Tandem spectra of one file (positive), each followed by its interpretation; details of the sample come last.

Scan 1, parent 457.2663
[60.0449,21] [70.0654,935][C4H8N+] [71.0687,21]
[72.0810,198][C4H10N+] [74.0601,42][C3H8NO+] [84.0809,96][C5H10N+]
[86.0965,324][C5H12N+] [102.0551,21] [110.0715,54][C5H8N3+]
[116.0709,19] [129.1026,70][C6H13N2O+] [136.0763,70][C8H10NO+]
[148.0607,21] [185.1656,90][C10H21N2O+] [197.1288,52][C10H17N2O2+]
[215.1391,58][C10H19N2O3+] [216.1423,25] [229.1548,46][C11H21N2O3+]
[245.1133,1000][C10H17N2O5+] [246.1169,108] [261.1236,207]
[262.1275,28]
Identity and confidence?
C21H37N4O7+; most likely C21H36N4O7 as [M+H]+. No structure assigned. Observed at 175 s.

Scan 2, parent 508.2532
[83.0605,14] [86.0965,201][C5H12N+] [93.0447,11]
[110.0714,1000][C5H8N3+] [111.0688,12] [111.0748,55]
[138.0667,23] [156.0768,39] [166.0613,16]
[181.1087,25] [209.1036,88][C9H13N4O2+] [227.1139,214]
[228.1177,20] [254.1501,12] [391.2088,81][C18H27N6O4+]
[392.2117,17] [419.2037,77][C19H27N6O5+ (C3H7NO2 lost)] [420.2070,17]
[437.2149,10] [490.2412,10] [508.2531,224][precursor]
What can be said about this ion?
C22H34N7O7+; most likely C22H33N7O7 as [M+H]+. No structure assigned. Class: Polypeptides. Observed at 173 s.
Structure candidates for C22H33N7O7 [M+H]+, most likely first: CCC(C)C(NC(=O)CNC(=O)C1CCC(=O)N1)C(=O)NC(Cc1cnc[nH]1)C(=O)NC(C)C(=O)O (in silico) (21%); none of these (79%)

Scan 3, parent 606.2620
[70.0654,391][C4H8N+] [74.0603,502][C3H8NO+] [84.0445,319][C4H6NO+]
[86.0965,350][C5H12N+] [102.0551,392][C4H8NO2+] [132.1024,220][C6H14NO2+]
[140.0711,419][C7H10NO2+] [147.0767,243][C5H11N2O3+] [168.0657,267][C8H10NO3+]
[181.0610,220][C8H9N2O3+] [185.0561,120][C7H9N2O4+] [185.0925,206][C8H13N2O3+]
[197.1292,179][C10H17N2O2+] [199.0719,155][C8H11N2O4+] [203.1033,1000][C8H15N2O4+]
[217.0820,571][C8H13N2O5+] [231.0976,603][C9H15N2O5+] [243.1341,221][C11H19N2O4+]
[244.1292,982][C10H18N3O4+] [245.0769,861][C9H13N2O6+] [245.1330,121]
[346.1243,404][C13H20N3O8+]
Annotation?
C24H40N5O13+; most likely C24H39N5O13 as [M+H]+. No structure assigned. Class: Carboxylic acids and derivatives. Observed at 177 s.

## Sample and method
Source: Staphylococcus aureus
Instrument: Q Exactive
Preparation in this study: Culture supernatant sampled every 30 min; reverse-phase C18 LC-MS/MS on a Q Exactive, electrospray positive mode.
Strain: USA300
Material: culture supernatant
Medium: RPMI + 10% LB
Time: 60 min
Method: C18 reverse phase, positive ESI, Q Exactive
Title: U01 Staphylococcus Aureus USA300 Orbitrap Tandem MS
Repository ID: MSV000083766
